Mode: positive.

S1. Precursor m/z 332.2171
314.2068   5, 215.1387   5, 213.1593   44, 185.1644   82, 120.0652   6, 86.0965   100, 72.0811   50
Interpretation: Likely formula C15H29N3O5 ([M+H]+, ion C15H30N3O5+). Observed at 5.7 min.
Chance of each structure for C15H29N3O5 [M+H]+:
0.09 Leu-Val-Thr, CC(C)CC(N)C(=O)NC(C(=O)NC(C(=O)O)C(C)O)C(C)C
0.03 Ile-Val-Thr, CCC(C)C(N)C(=O)NC(C(=O)NC(C(=O)O)C(C)O)C(C)C
0.88 other
Peak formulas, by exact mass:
314.2068 C15H28N3O4+ (loss of H2O)
215.1387 C10H19N2O3+
213.1593 C11H21N2O2+
185.1644 C10H21N2O+
120.0652 C4H10NO3+
86.0965 C5H12N+
72.0811 C4H10N+

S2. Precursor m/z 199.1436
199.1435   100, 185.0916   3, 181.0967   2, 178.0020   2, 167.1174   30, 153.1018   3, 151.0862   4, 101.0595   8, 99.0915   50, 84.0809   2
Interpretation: Composition C10H19N2O2+; not identified further. Observed at 5.7 min.
Peak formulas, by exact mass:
199.1435 precursor
167.1174 C9H15N2O+ (loss of CH4O)
153.1018 C8H13N2O+ (loss of C2H6O)
151.0862 C8H11N2O+ (loss of C2H8O)
101.0595 C5H9O2+ (loss of C5H10N2)
99.0915 C5H11N2+
84.0809 C5H10N+

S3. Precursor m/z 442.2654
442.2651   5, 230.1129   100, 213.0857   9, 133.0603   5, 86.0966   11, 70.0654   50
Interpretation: Likely formula C20H35N5O6 ([M+H]+, ion C20H36N5O6+). Observed at 5.8 min.
Chance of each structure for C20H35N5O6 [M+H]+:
0.07 CC(C)CC(N)C(=O)NC(C(=O)N1CCCC1C(=O)NC(CC(N)=O)C(=O)O)C(C)C (in silico)
0.04 CCC(C)C(N)C(=O)NC(C(=O)N1CCCC1C(=O)NC(CC(N)=O)C(=O)O)C(C)C (in silico)
0.89 other
Peak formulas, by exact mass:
442.2651 precursor
230.1129 C9H16N3O4+
213.0857 C9H13N2O4+
133.0603 C4H9N2O3+
86.0966 C5H12N+
70.0654 C4H8N+

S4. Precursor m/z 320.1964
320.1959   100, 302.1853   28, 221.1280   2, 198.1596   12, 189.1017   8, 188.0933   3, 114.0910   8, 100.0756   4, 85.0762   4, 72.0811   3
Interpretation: Tentative composition C17H26N3O3+. Observed at 5.5 min.
Peak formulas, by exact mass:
320.1959 precursor
302.1853 C17H24N3O2+ (loss of H2O)
221.1280 C12H17N2O2+ (loss of C5H9NO)
198.1596 C10H20N3O+
189.1017 C11H13N2O+
188.0933 C11H12N2O+•
114.0910 C6H12NO+
100.0756 C5H10NO+
85.0762 C4H9N2+
72.0811 C4H10N+

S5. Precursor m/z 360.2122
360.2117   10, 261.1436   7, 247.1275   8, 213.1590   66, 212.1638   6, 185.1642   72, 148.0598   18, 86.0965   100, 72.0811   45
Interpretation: Likely formula C16H29N3O6 ([M+H]+, ion C16H30N3O6+). Likely class: Polypeptides. Observed at 5.6 min.
Chance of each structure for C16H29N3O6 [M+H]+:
0.48 Ile-Val-Glu, CCC(C)C(N)C(=O)NC(C(=O)NC(CCC(=O)O)C(=O)O)C(C)C
0.06 Leu-Val-Glu, CC(C)CC(N)C(=O)NC(C(=O)NC(CCC(=O)O)C(=O)O)C(C)C
0.04 Val-Ile-Glu, CCC(C)C(NC(=O)C(N)C(C)C)C(=O)NC(CCC(=O)O)C(=O)O
0.42 other
Peak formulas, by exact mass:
360.2117 precursor
261.1436 C11H21N2O5+ (loss of C5H9NO)
247.1275 C10H19N2O5+
213.1590 C11H21N2O2+
212.1638 C12H22NO2+
185.1642 C10H21N2O+
148.0598 C5H10NO4+
86.0965 C5H12N+
72.0811 C4H10N+

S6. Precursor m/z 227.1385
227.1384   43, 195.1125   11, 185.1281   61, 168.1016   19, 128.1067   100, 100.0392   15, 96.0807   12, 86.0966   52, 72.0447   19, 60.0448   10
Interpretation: Composition C11H19N2O3+; not identified further. Observed at 5.8 min.
Peak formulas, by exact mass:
227.1384 precursor
195.1125 C10H15N2O2+ (loss of CH4O)
185.1281 C9H17N2O2+ (loss of C2H2O)
168.1016 C9H14NO2+ (loss of C2H5NO)
128.1067 C7H14NO+ (loss of C4H5NO2)
100.0392 C4H6NO2+
96.0807 C6H10N+
86.0966 C5H12N+
72.0447 C3H6NO+
60.0448 C2H6NO+

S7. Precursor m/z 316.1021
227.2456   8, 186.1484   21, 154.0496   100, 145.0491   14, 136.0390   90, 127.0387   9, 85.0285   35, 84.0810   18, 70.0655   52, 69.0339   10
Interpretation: Likely formula C13H17NO8 ([M+H]+, ion C13H18NO8+). Observed at 5.8 min.
Chance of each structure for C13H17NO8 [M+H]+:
0.05 O=C(O)c1ccccc1NOC1OC(CO)C(O)C(O)C1O
0.04 Nc1c(OC2OC(CO)C(O)C(O)C2O)cccc1C(=O)O (in silico)
0.03 O=C(O)c1ccc(NOC2OC(CO)C(O)C(O)C2O)cc1
0.03 O=C(O)c1cccc(NOC2OC(CO)C(O)C(O)C2O)c1
0.85 other
Peak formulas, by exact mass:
154.0496 C7H8NO3+
145.0491 C6H9O4+
136.0390 C7H6NO2+
127.0387 C6H7O3+
85.0285 C4H5O2+
84.0810 C5H10N+
70.0655 C4H8N+
69.0339 C4H5O+

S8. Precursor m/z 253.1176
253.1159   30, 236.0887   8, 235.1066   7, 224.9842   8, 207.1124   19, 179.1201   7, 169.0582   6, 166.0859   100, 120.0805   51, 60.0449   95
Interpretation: [M+H]+ of C12H16N2O4: Ser-phe, NC(CO)C(=O)NC(Cc1ccccc1)C(=O)O, or an isomer much like it. Likely class: Carboxylic acids and derivatives. Observed at 5.7 min.
Chance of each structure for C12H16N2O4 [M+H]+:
0.91 Ser-phe, NC(CO)C(=O)NC(Cc1ccccc1)C(=O)O
0.09 other
Peak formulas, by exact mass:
253.1159 precursor
235.1066 C12H15N2O3+ (loss of H2O)
207.1124 C11H15N2O2+ (loss of CH2O2)
166.0859 C9H12NO2+ (loss of C3H5NO2)
120.0805 C8H10N+
60.0449 C2H6NO+

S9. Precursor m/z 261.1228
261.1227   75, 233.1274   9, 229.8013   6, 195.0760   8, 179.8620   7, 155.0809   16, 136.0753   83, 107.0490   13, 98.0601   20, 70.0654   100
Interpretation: C14H16N2O3, [M+H]+: cyclo(tyrosyl-prolyl) or an isomer (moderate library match). O=C1NC(Cc2ccc(O)cc2)C(=O)N2CCCC12. Class: Carboxylic acids and derivatives. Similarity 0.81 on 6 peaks. Observed at 5.6 min.
Peak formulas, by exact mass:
261.1227 precursor
233.1274 C13H17N2O2+ (loss of CO)
155.0809 C7H11N2O2+
136.0753 C8H10NO+
107.0490 C7H7O+
98.0601 C5H8NO+
70.0654 C4H8N+

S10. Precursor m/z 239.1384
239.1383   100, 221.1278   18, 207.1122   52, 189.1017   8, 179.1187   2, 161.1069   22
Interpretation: Likely formula C12H18N2O3 ([M+H]+, ion C12H19N2O3+). Observed at 5.7 min.
Peak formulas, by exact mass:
239.1383 precursor
221.1278 C12H17N2O2+ (loss of H2O)
207.1122 C11H15N2O2+ (loss of CH4O)
189.1017 C11H13N2O+ (loss of CH6O2)
161.1069 C10H13N2+ (loss of C2H6O3)

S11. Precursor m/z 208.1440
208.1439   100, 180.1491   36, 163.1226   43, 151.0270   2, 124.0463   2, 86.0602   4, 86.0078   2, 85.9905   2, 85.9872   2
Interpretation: Composition C11H18N3O+; not identified further. Observed at 5.5 min.
Peak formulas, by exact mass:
208.1439 precursor
180.1491 C10H18N3+ (loss of CO)
163.1226 C10H15N2+ (loss of CH3NO)
86.0602 C4H8NO+

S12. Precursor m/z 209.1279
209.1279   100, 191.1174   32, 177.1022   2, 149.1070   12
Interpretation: Composition C11H17N2O2+; not identified further. Observed at 5.8 min.
Peak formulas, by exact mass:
209.1279 precursor
191.1174 C11H15N2O+ (loss of H2O)
177.1022 C10H13N2O+ (loss of CH4O)
149.1070 C9H13N2+ (loss of C2H4O2)

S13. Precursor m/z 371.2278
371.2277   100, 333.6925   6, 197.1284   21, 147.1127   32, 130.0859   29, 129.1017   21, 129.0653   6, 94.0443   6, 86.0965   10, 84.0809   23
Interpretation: Composition C17H31N4O5+; not identified further. Likely class: Polypeptides. Observed at 5.6 min.
Chance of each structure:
0.21 Pyroglutamylisoleucyllysine, CCC(C)C(NC(=O)C1CCC(=O)N1)C(=O)NC(CCCCN)C(=O)O as [M+H]+
0.07 PyroGlu-Leu-Lys, CC(C)CC(NC(=O)C1CCC(=O)N1)C(=O)NC(CCCCN)C(=O)O as [M+H]+
0.04 glutamylisoleucyllysine, CCC(C)C(NC(=O)C(N)CCC(=O)O)C(=O)NC(CCCCN)C(=O)O as [M+H-H2O]+
0.04 glutamylleucyllysine, CC(C)CC(NC(=O)C(N)CCC(=O)O)C(=O)NC(CCCCN)C(=O)O as [M+H-H2O]+
0.64 other
Peak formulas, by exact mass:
371.2277 precursor
197.1284 C10H17N2O2+
147.1127 C6H15N2O2+
130.0859 C6H12NO2+
129.1017 C6H13N2O+
129.0653 C5H9N2O2+
86.0965 C5H12N+
84.0809 C5H10N+

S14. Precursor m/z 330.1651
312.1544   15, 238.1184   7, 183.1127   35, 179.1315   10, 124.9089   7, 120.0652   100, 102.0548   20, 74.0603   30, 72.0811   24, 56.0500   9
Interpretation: Composition C14H24N3O6+; not identified further. Observed at 5.6 min.
Peak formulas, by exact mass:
312.1544 C14H22N3O5+ (loss of H2O)
238.1184 C11H16N3O3+ (loss of C3H8O3)
183.1127 C9H15N2O2+
120.0652 C4H10NO3+
102.0548 C4H8NO2+
74.0603 C3H8NO+
72.0811 C4H10N+
56.0500 C3H6N+

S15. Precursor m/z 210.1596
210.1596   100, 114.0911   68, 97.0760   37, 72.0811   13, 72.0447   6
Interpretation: Composition C11H20N3O+; not identified further. Observed at 5.5 min.
Peak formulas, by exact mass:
210.1596 precursor
114.0911 C6H12NO+ (loss of C5H8N2)
97.0760 C5H9N2+
72.0811 C4H10N+
72.0447 C3H6NO+

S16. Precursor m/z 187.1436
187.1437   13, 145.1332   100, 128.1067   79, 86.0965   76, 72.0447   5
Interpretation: Neutral formula C9H18N2O2 ([M+H]+); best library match N-(5-acetamidopentyl)acetamide, SMILES CC(=O)NCCCCCNC(C)=O. Stereochemistry is not determined. Compound class: Organic acids and derivatives / Carboxylic acids and derivatives. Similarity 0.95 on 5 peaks. Observed at 5.7 min.
Peak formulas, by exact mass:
187.1437 precursor
145.1332 C7H17N2O+ (loss of C2H2O)
128.1067 C7H14NO+ (loss of C2H5NO)
86.0965 C5H12N+
72.0447 C3H6NO+

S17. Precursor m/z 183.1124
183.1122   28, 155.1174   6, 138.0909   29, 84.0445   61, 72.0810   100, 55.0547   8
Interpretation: Composition C9H15N2O2+; not identified further. Likely class: Carboxylic acids and derivatives. Possibly formed in the source. Observed at 5.8 min.
Peak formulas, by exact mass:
183.1122 precursor
155.1174 C8H15N2O+ (loss of CO)
138.0909 C8H12NO+ (loss of CH3NO)
84.0445 C4H6NO+ (loss of C5H9NO)
72.0810 C4H10N+
55.0547 C4H7+

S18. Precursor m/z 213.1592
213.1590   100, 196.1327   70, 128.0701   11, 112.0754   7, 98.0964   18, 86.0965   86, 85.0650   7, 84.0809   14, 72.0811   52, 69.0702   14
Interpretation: Composition C11H21N2O2+; not identified further. Observed at 5.7 min.
Peak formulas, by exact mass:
213.1590 precursor
196.1327 C11H18NO2+ (loss of NH3)
128.0701 C6H10NO2+ (loss of C5H11N)
112.0754 C6H10NO+
98.0964 C6H12N+
86.0965 C5H12N+
85.0650 C5H9O+
84.0809 C5H10N+
72.0811 C4H10N+
69.0702 C5H9+

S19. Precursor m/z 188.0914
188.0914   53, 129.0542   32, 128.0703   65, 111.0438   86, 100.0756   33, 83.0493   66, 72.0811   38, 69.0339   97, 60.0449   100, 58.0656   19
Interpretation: Composition C8H14NO4+; not identified further. Observed at 5.5 min.
Peak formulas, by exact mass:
188.0914 precursor
129.0542 C6H9O3+ (loss of C2H5NO)
128.0703 C6H10NO2+ (loss of C2H4O2)
111.0438 C6H7O2+ (loss of C2H7NO2)
100.0756 C5H10NO+ (loss of C3H4O3)
83.0493 C5H7O+
72.0811 C4H10N+
69.0339 C4H5O+
60.0449 C2H6NO+
58.0656 C3H8N+

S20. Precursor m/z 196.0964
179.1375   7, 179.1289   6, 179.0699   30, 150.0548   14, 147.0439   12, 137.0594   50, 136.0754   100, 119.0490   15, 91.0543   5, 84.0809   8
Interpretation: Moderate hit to Tyrosine methyl ester, COC(=O)C(N)Cc1ccc(O)cc1; C10H13NO3 as [M+H]+. The formula is firmer than the structure. (Organic acids and derivatives > Carboxylic acids and derivatives). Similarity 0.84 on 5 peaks. Observed at 5.4 min.
Peak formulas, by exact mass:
179.0699 C10H11O3+ (loss of NH3)
147.0439 C9H7O2+ (loss of CH7NO)
137.0594 C8H9O2+ (loss of C2H5NO)
136.0754 C8H10NO+ (loss of C2H4O2)
119.0490 C8H7O+ (loss of C2H7NO2)
91.0543 C7H7+

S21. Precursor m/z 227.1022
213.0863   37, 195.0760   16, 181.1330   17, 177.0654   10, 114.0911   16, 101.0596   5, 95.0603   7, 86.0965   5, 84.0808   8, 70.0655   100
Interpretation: Likely formula C10H14N2O4 ([M+H]+, ion C10H15N2O4+). Observed at 5.5 min.
Peak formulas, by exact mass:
213.0863 C9H13N2O4+ (loss of CH2)
195.0760 C9H11N2O3+ (loss of CH4O)
177.0654 C9H9N2O2+ (loss of CH6O2)
114.0911 C6H12NO+
101.0596 C5H9O2+
95.0603 C5H7N2+
86.0965 C5H12N+
84.0808 C5H10N+
70.0655 C4H8N+

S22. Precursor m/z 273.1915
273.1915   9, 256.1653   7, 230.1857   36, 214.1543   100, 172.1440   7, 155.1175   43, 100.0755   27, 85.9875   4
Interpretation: Tentative composition C12H25N4O3+. Observed at 5.6 min.
Peak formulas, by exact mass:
273.1915 precursor
256.1653 C12H22N3O3+ (loss of NH3)
230.1857 C11H24N3O2+ (loss of HNCO)
214.1543 C10H20N3O2+ (loss of C2H5NO)
172.1440 C8H18N3O+
155.1175 C8H15N2O+
100.0755 C5H10NO+
85.9875 C2NO3+

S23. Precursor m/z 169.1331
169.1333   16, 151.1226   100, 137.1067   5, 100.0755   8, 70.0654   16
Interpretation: Composition C9H17N2O+; not identified further. Likely class: Azoles. Observed at 5.6 min.
Peak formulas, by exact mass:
169.1333 precursor
151.1226 C9H15N2+ (loss of H2O)
137.1067 C8H13N2+ (loss of CH4O)
100.0755 C5H10NO+ (loss of C4H7N)
70.0654 C4H8N+ (loss of C5H9NO)

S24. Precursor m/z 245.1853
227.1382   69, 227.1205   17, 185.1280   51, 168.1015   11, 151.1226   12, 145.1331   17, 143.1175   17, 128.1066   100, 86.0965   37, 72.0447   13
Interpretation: Composition C12H25N2O3+; not identified further. Observed at 5.8 min.
Peak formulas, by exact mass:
185.1280 C9H17N2O2+ (loss of C3H8O)
168.1015 C9H14NO2+ (loss of C3H11NO)
151.1226 C9H15N2+ (loss of C3H10O3)
145.1331 C7H17N2O+
143.1175 C7H15N2O+
128.1066 C7H14NO+
86.0965 C5H12N+
72.0447 C3H6NO+

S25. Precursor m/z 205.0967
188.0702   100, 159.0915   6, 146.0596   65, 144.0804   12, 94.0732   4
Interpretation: [M+H]+, C11H12N2O2, NC(Cc1c[nH]c2ccccc12)C(=O)O, Tryptophan [level 2] Alternative with the same formula: O=C(O)CNCc1c[nH]c2ccccc12. Belongs to Organoheterocyclic compounds / Indoles and derivatives. Observed at 5.8 min.
Peak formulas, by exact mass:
188.0702 C11H10NO2+ (loss of NH3)
159.0915 C10H11N2+ (loss of CH2O2)
146.0596 C9H8NO+ (loss of C2H5NO)
144.0804 C10H10N+ (loss of CH3NO2)

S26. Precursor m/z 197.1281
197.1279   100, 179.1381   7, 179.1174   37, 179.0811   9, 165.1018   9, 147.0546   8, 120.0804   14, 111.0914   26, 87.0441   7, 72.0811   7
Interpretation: Composition C10H17N2O2+; not identified further. Observed at 5.5 min.
Peak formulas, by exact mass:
197.1279 precursor
179.1174 C10H15N2O+ (loss of H2O)
165.1018 C9H13N2O+ (loss of CH4O)
120.0804 C8H10N+ (loss of C2H7NO2)
111.0914 C6H11N2+ (loss of C4H6O2)
87.0441 C4H7O2+
72.0811 C4H10N+

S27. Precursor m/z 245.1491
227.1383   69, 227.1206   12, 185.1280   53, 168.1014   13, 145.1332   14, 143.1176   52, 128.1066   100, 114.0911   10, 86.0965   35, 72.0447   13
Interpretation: Likely formula C11H20N2O4 ([M+H]+, ion C11H21N2O4+). Likely class: Fatty Acyls. Observed at 5.8 min.
Chance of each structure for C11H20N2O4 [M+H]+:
0.22 CC(=O)NCCCCCNC(=O)CCC(=O)O (in silico)
0.78 other
Peak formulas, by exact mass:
227.1383 C11H19N2O3+ (loss of H2O)
185.1280 C9H17N2O2+ (loss of C2H4O2)
168.1014 C9H14NO2+ (loss of C2H7NO2)
145.1332 C7H17N2O+
143.1176 C7H15N2O+
128.1066 C7H14NO+
114.0911 C6H12NO+
86.0965 C5H12N+
72.0447 C3H6NO+

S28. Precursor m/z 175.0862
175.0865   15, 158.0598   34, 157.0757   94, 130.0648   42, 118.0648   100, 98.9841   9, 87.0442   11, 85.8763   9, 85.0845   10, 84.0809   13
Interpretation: Likely formula C10H10N2O ([M+H]+, ion C10H11N2O+). Observed at 5.7 min.
Chance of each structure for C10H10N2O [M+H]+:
0.33 2-amino-1-(1H-indol-3-yl)ethanone, NCC(=O)c1c[nH]c2ccccc12
0.67 other
Peak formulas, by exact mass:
175.0865 precursor
158.0598 C10H8NO+ (loss of NH3)
157.0757 C10H9N2+ (loss of H2O)
130.0648 C9H8N+ (loss of CH3NO)
118.0648 C8H8N+ (loss of C2H3NO)

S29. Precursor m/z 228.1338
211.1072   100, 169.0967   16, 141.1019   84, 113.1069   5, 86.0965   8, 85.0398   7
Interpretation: Likely formula C10H17N3O3 ([M+H]+, ion C10H18N3O3+). Likely class: Carboxylic acids and derivatives. Observed at 5.7 min.
Chance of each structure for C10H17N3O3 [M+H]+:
0.39 Cordycedipeptide A, CCC(C)C1NC(=O)C(CC(N)=O)NC1=O
0.20 CC(C)CC1NC(=O)C(CC(N)=O)NC1=O
0.41 other
Peak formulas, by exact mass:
211.1072 C10H15N2O3+ (loss of NH3)
169.0967 C8H13N2O2+ (loss of C2H5NO)
141.1019 C7H13N2O+ (loss of C3H5NO2)
113.1069 C6H13N2+
86.0965 C5H12N+
85.0398 C3H5N2O+

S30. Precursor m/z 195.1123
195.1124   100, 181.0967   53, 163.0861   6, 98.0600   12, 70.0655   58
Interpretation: Likely formula C10H14N2O2 ([M+H]+, ion C10H15N2O2+). Observed at 5.7 min.
Chance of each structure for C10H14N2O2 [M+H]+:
0.34 O=C1C2CCCN2C(=O)C2CCCN12
0.66 other
Peak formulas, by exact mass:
195.1124 precursor
181.0967 C9H13N2O2+ (loss of CH2)
163.0861 C9H11N2O+ (loss of CH4O)
98.0600 C5H8NO+ (loss of C5H7NO)
70.0655 C4H8N+

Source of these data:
Run details: run type: pooled QC; method: positive ionization, MS/MS, C18 HPLC-HRMS
Title: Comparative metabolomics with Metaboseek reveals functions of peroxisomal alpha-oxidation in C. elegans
Keywords: metabolomics, C. elegans, alpha-oxidation, beta-oxidation, peroxisome, comparative
